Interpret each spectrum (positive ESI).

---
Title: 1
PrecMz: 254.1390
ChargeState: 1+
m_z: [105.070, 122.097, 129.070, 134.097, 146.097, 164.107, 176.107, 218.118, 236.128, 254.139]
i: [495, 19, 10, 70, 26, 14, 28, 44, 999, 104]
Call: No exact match. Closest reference: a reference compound, OCC(O)C(O)C(O)CNCCc1ccccc1 ([M+H]+ 256.1543), shifted by -2.0157 (-H2). Ion C13H20NO4+, neutral C13H19NO4. Likely change: two fewer hydrogens (one more ring or double bond). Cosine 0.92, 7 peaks. Eluted at 89 s.
Fragment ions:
- 105.070 = C8H9+
- 122.097 = C8H12N+
- 134.097 = C9H12N+
- 146.097 = C10H12N+
- 164.107 = C10H14NO+ (C3H6O3 lost)
- 218.118 = C13H16NO2+ (2 H2O lost)
- 236.128 = C13H18NO3+ (H2O lost)
- 254.139 = precursor

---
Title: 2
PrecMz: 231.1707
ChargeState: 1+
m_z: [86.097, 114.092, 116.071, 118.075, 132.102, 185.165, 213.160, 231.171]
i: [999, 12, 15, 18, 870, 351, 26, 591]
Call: Composition C11H23N2O3+; not identified further. Confidence 1.00. Eluted at 88 s.
Fragment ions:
- 86.097 = C5H12N+
- 132.102 = C6H14NO2+ (C5H9NO lost)
- 185.165 = C10H21N2O+ (CH2O2 lost)
- 231.171 = precursor

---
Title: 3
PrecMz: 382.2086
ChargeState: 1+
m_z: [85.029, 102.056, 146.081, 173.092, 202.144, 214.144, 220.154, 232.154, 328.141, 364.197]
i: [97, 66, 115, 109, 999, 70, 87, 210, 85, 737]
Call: Likely formula C16H31NO9 ([M+H]+, ion C16H32NO9+). Likely class: Organooxygen compounds. Confidence 0.91. Eluted at 88 s.
Fragment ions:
- 85.029 = C4H5O2+
- 102.056 = C4H8NO2+
- 146.081 = C6H12NO3+
- 202.144 = C10H20NO3+
- 214.144 = C11H20NO3+
- 220.154 = C10H22NO4+
- 232.154 = C11H22NO4+
- 364.197 = C16H30NO8+ (H2O lost)

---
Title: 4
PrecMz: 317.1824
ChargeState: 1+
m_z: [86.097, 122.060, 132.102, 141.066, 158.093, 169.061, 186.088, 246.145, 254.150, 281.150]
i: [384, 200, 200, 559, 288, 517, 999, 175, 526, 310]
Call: Likely formula C13H24N4O5 ([M+H]+, ion C13H25N4O5+). Confidence 0.77. Eluted at 89 s.
Fragment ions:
- 86.097 = C5H12N+
- 122.060 = C7H8NO+
- 132.102 = C6H14NO2+
- 141.066 = C6H9N2O2+
- 158.093 = C6H12N3O2+
- 169.061 = C7H9N2O3+
- 186.088 = C7H12N3O3+
- 246.145 = C10H20N3O4+ (C3H5NO lost)
- 254.150 = C12H20N3O3+ (CH5NO2 lost)

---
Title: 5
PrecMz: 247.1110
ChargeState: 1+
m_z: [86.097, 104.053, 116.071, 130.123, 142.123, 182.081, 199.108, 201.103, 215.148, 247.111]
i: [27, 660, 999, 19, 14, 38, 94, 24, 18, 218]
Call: Composition C10H19N2O3S+; not identified further. Likely class: Carboxylic acids and derivatives. Confidence 1.00. Eluted at 88 s.
Fragment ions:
- 104.053 = C4H10NS+
- 116.071 = C5H10NO2+
- 199.108 = C9H15N2O3+ (CH4S lost)
- 247.111 = precursor

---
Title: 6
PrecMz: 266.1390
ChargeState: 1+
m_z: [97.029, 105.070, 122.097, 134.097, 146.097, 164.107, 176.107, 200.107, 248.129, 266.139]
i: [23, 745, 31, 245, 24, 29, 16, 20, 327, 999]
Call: Composition C14H20NO4+; not identified further. Confidence 1.00. Eluted at 88 s.
Fragment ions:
- 105.070 = C8H9+
- 122.097 = C8H12N+
- 134.097 = C9H12N+
- 248.129 = C14H18NO3+ (H2O lost)
- 266.139 = precursor

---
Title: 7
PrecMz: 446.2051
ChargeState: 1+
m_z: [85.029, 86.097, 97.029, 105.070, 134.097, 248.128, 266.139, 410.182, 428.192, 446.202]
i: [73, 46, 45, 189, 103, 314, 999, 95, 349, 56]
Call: Likely formula C20H31NO10 ([M+H]+, ion C20H32NO10+). Likely class: Organooxygen compounds. Confidence 1.00. Eluted at 89 s.
Fragment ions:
- 85.029 = C4H5O2+
- 86.097 = C5H12N+
- 97.029 = C5H5O2+
- 105.070 = C8H9+
- 134.097 = C9H12N+
- 248.128 = C14H18NO3+
- 266.139 = C14H20NO4+
- 410.182 = C20H28NO8+ (2 H2O lost)
- 428.192 = C20H30NO9+ (H2O lost)
- 446.202 = precursor

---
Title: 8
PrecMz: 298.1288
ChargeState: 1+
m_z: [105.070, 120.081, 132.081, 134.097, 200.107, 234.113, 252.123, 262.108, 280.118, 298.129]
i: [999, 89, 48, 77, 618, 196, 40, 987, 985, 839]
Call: Likely formula C14H19NO6 ([M+H]+, ion C14H20NO6+). Confidence 0.98. Eluted at 89 s.
Fragment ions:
- 105.070 = C8H9+
- 120.081 = C8H10N+
- 132.081 = C9H10N+
- 134.097 = C9H12N+
- 200.107 = C13H14NO+ (CH6O5 lost)
- 234.113 = C13H16NO3+ (CH2O2 + H2O lost)
- 252.123 = C13H18NO4+ (CH2O2 lost)
- 262.108 = C14H16NO4+ (2 H2O lost)
- 280.118 = C14H18NO5+ (H2O lost)
- 298.129 = precursor
Structure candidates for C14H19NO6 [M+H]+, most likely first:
- 17% O=C(NCCc1ccccc1)C1OC(O)C(O)C(O)C1O (in silico)
- 5% Phenethylamine glucuronide, O=C(O)C1OC(NCCc2ccccc2)C(O)C(O)C1O
- 4% O=CC(O)C(O)C(O)C(O)C(=O)NCCc1ccccc1 (in silico)
- 74% none of these

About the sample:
Species: Mus musculus
Instrument: Q Exactive
Study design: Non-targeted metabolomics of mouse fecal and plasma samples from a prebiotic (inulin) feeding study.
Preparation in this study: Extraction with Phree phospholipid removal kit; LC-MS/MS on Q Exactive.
Sample metadata: treatment: inulin prebiotic; material: feces; extract: Phree phospholipid removal kit
Dataset: Plasma and Fecal Samples
MassIVE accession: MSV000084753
